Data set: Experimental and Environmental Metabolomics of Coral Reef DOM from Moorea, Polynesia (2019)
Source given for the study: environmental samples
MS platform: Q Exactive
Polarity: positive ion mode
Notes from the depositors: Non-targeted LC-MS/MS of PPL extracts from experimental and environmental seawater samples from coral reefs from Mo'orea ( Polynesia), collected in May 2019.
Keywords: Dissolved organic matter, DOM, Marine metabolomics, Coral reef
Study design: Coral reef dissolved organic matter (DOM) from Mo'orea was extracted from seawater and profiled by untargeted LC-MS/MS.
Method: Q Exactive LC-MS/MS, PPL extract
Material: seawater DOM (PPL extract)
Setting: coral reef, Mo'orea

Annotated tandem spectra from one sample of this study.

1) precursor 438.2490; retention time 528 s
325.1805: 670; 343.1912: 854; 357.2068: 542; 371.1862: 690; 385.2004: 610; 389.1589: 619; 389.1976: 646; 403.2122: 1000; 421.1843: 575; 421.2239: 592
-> C23H36NO7+; most likely C23H32O7 as [M+NH4]+. No structure assigned. Confidence 0.99.
Peak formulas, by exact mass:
325.1805 C21H25O3+
343.1912 C21H27O4+ (C2H9NO3 lost)
357.2068 C22H29O4+ (CH7NO3 lost)
371.1862 C22H27O5+ (CH9NO2 lost)
385.2004 C23H29O5+ (2 H2O + NH3 lost)
389.1976 C22H29O6+ (CH7NO lost)
403.2122 C23H31O6+ (H2O + NH3 lost)
421.2239 C23H33O7+ (NH3 lost)

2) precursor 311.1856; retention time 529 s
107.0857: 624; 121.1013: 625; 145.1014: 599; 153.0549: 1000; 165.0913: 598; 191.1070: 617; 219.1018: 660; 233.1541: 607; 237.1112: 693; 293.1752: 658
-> Ion formula C17H27O5+; adduct and structure open. Confidence 0.97.
Peak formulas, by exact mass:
107.0857 C8H11+
121.1013 C9H13+
153.0549 C8H9O3+
165.0913 C10H13O2+
191.1070 C12H15O2+
233.1541 C15H21O2+ (C2H6O3 lost)
293.1752 C17H25O4+ (H2O lost)

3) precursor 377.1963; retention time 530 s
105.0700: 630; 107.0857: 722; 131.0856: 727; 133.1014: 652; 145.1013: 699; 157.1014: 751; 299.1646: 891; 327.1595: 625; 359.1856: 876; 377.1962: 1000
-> Ion formula C21H29O6+; adduct and structure open. Confidence 1.00.
Peak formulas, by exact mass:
105.0700 C8H9+
107.0857 C8H11+
131.0856 C10H11+
157.1014 C12H13+
299.1646 C19H23O3+ (C2H6O3 lost)
327.1595 C20H23O4+ (CH6O2 lost)
359.1856 C21H27O5+ (H2O lost)
377.1962 C21H29O6+ precursor

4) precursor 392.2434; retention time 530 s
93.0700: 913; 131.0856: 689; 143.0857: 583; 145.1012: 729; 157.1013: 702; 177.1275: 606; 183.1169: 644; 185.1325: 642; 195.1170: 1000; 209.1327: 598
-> Ion formula C22H34NO5+; adduct and structure open. Confidence 1.00.
Peak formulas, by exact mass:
93.0700 C7H9+
131.0856 C10H11+
143.0857 C11H11+
157.1013 C12H13+
177.1275 C12H17O+
183.1169 C14H15+
185.1325 C14H17+
195.1170 C15H15+
209.1327 C16H17+

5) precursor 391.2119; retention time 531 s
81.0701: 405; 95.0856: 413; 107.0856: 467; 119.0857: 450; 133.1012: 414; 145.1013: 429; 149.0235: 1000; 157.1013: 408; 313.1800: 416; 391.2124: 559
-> Ion formula C22H31O6+; adduct and structure open. Confidence 1.00.
Peak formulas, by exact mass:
81.0701 C6H9+
95.0856 C7H11+
107.0856 C8H11+
119.0857 C9H11+
149.0235 C8H5O3+
157.1013 C12H13+
313.1800 C20H25O3+ (C2H6O3 lost)
391.2124 C22H31O6+ precursor

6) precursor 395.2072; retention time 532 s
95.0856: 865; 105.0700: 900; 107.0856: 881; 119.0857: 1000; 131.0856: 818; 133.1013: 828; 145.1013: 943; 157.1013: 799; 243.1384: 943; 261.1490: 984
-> C21H31O7+; most likely C21H30O7 as [M+H]+. No structure assigned. Confidence 0.94.
Peak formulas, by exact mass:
95.0856 C7H11+
105.0700 C8H9+
107.0856 C8H11+
119.0857 C9H11+
131.0856 C10H11+
157.1013 C12H13+
243.1384 C16H19O2+
261.1490 C16H21O3+

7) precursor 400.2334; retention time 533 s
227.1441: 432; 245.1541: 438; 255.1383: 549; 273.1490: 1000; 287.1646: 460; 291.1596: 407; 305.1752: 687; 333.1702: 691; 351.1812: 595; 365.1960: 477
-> C20H34NO7+; most likely C20H30O7 as [M+NH4]+. No structure assigned. Confidence 0.97.
Peak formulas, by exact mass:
255.1383 C17H19O2+
273.1490 C17H21O3+
287.1646 C18H23O3+
291.1596 C17H23O4+
305.1752 C18H25O4+ (C2H9NO3 lost)
333.1702 C19H25O5+ (CH9NO2 lost)
351.1812 C19H27O6+ (CH7NO lost)
365.1960 C20H29O6+ (H2O + NH3 lost)

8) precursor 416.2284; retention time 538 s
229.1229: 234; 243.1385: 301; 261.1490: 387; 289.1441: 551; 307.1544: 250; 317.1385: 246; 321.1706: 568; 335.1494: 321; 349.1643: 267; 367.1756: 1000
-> C20H34NO8+; most likely C20H30O8 as [M+NH4]+. No structure assigned. Confidence 0.98.
Peak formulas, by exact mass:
289.1441 C17H21O4+
307.1544 C17H23O5+
317.1385 C18H21O5+ (C2H13NO3 lost)
321.1706 C18H25O5+ (C2H9NO3 lost)
335.1494 C18H23O6+ (C2H11NO2 lost)
349.1643 C19H25O6+ (CH9NO2 lost)
367.1756 C19H27O7+ (CH7NO lost)

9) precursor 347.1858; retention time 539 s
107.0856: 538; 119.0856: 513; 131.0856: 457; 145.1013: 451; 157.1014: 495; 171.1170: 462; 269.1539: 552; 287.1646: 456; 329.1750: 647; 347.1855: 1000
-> Ion formula C20H27O5+; adduct and structure open. Confidence 1.00.
Peak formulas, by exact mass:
107.0856 C8H11+
119.0856 C9H11+
131.0856 C10H11+
157.1014 C12H13+
171.1170 C13H15+
269.1539 C18H21O2+ (C2H6O3 lost)
287.1646 C18H23O3+ (C2H4O2 lost)
329.1750 C20H25O4+ (H2O lost)
347.1855 C20H27O5+ precursor

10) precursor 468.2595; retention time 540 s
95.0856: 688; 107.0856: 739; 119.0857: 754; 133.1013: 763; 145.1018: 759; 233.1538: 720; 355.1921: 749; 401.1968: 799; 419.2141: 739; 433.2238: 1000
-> C24H38NO8+; most likely C24H34O8 as [M+NH4]+. No structure assigned. Confidence 0.95.
Peak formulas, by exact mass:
95.0856 C7H11+
107.0856 C8H11+
119.0857 C9H11+
233.1538 C15H21O2+
401.1968 C23H29O6+ (CH9NO2 lost)
433.2238 C24H33O7+ (H2O + NH3 lost)

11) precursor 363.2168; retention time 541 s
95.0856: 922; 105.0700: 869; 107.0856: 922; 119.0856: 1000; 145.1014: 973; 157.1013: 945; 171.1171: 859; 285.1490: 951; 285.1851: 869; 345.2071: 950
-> C21H31O5+; most likely C21H30O5 as [M+H]+. No structure assigned. Confidence 0.71.
Peak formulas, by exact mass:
95.0856 C7H11+
105.0700 C8H9+
107.0856 C8H11+
119.0856 C9H11+
157.1013 C12H13+
171.1171 C13H15+
285.1490 C18H21O3+ (C3H10O2 lost)
285.1851 C19H25O2+ (C2H6O3 lost)
345.2071 C21H29O4+ (H2O lost)

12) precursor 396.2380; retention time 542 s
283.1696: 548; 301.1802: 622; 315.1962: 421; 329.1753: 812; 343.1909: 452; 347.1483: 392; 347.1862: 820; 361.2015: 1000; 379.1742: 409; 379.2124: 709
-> C21H34NO6+; most likely C21H30O6 as [M+NH4]+. No structure assigned. Confidence 0.97.
Peak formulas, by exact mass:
283.1696 C19H23O2+
301.1802 C19H25O3+ (C2H9NO3 lost)
315.1962 C20H27O3+ (CH7NO3 lost)
329.1753 C20H25O4+ (CH9NO2 lost)
343.1909 C21H27O4+ (2 H2O + NH3 lost)
347.1862 C20H27O5+ (CH7NO lost)
361.2015 C21H29O5+ (H2O + NH3 lost)
379.2124 C21H31O6+ (NH3 lost)

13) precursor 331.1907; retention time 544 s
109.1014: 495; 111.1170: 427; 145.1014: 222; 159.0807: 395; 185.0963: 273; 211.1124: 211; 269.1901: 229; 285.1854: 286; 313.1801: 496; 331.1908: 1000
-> Ion formula C20H27O4+; adduct and structure open. Confidence 1.00.
Peak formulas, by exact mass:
109.1014 C8H13+
111.1170 C8H15+
159.0807 C11H11O+
185.0963 C13H13O+
211.1124 C15H15O+
269.1901 C19H25O+ (CH2O3 lost)
285.1854 C19H25O2+ (CH2O2 lost)
313.1801 C20H25O3+ (H2O lost)
331.1908 C20H27O4+ precursor

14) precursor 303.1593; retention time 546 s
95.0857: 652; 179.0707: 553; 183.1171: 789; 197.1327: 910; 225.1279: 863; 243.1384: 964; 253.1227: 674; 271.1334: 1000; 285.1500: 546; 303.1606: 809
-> Ion formula C18H23O4+; adduct and structure open. Confidence 0.97.
Peak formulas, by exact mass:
95.0857 C7H11+
179.0707 C10H11O3+
183.1171 C14H15+
197.1327 C15H17+
225.1279 C16H17O+ (C2H6O3 lost)
243.1384 C16H19O2+ (C2H4O2 lost)
253.1227 C17H17O2+ (CH6O2 lost)
271.1334 C17H19O3+ (CH4O lost)
303.1606 C18H23O4+ precursor

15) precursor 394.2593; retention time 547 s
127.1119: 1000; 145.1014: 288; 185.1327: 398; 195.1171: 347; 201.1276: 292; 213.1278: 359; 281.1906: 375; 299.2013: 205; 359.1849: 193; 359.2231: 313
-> C22H36NO5+; most likely C22H32O5 as [M+NH4]+. No structure assigned. Confidence 0.99.
Peak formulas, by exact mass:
127.1119 C8H15O+
185.1327 C14H17+
195.1171 C15H15+
201.1276 C14H17O+
213.1278 C15H17O+
281.1906 C20H25O+
299.2013 C20H27O2+ (C2H9NO3 lost)
359.2231 C22H31O4+ (H2O + NH3 lost)

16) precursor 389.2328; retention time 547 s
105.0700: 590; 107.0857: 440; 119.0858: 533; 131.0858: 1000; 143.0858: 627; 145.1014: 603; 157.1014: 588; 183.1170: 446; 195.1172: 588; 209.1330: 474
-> Ion formula C23H33O5+; adduct and structure open. Confidence 1.00.
Peak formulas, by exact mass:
105.0700 C8H9+
107.0857 C8H11+
119.0858 C9H11+
131.0858 C10H11+
143.0858 C11H11+
157.1014 C12H13+
183.1170 C14H15+
195.1172 C15H15+
209.1330 C16H17+

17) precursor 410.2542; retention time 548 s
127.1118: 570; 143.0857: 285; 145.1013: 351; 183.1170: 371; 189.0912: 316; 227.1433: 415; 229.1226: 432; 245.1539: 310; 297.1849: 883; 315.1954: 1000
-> C22H36NO6+; most likely C22H32O6 as [M+NH4]+. No structure assigned. Confidence 1.00.
Peak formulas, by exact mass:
127.1118 C8H15O+
143.0857 C11H11+
183.1170 C14H15+
189.0912 C12H13O2+
245.1539 C16H21O2+
297.1849 C20H25O2+
315.1954 C20H27O3+ (C2H9NO3 lost)

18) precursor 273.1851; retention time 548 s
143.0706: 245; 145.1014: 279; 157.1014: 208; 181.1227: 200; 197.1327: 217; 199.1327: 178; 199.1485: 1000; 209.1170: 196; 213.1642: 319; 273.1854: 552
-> Ion formula C18H25O2+; adduct and structure open. Confidence 0.98.
Peak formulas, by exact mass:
157.1014 C12H13+
181.1227 C11H17O2+ (C7H8 lost)
197.1327 C15H17+ (C3H8O2 lost)
199.1485 C15H19+ (C3H6O2 lost)
213.1642 C16H21+ (C2H4O2 lost)
273.1854 C18H25O2+ precursor

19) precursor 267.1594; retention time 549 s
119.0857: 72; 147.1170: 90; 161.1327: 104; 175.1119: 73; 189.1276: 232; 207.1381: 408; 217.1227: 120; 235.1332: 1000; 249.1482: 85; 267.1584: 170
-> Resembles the [M+H]+ spectrum of Methyl jasmonate (CCC=CCC1C(=O)CCC1CC(=O)OC, m/z 225.1485); the precursor differs by +C2H2O. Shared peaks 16, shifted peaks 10. Ion C15H23O4+, neutral C15H22O4. The scaffold is a hypothesis.
Peak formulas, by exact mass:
119.0857 C9H11+
147.1170 C11H15+
161.1327 C12H17+
175.1119 C12H15O+ (C3H8O3 lost)
189.1276 C13H17O+ (C2H6O3 lost)
207.1381 C13H19O2+ (C2H4O2 lost)
217.1227 C14H17O2+ (CH6O2 lost)
235.1332 C14H19O3+ (CH4O lost)
249.1482 C15H21O3+ (H2O lost)
267.1584 C15H23O4+ precursor

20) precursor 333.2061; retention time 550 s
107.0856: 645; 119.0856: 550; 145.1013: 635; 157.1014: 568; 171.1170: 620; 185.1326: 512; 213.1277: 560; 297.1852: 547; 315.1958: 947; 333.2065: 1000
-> Ion formula C20H29O4+; adduct and structure open. Confidence 1.00.
Peak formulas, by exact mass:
107.0856 C8H11+
119.0856 C9H11+
157.1014 C12H13+
171.1170 C13H15+
185.1326 C14H17+
213.1277 C15H17O+
297.1852 C20H25O2+ (2 H2O lost)
315.1958 C20H27O3+ (H2O lost)
333.2065 C20H29O4+ precursor
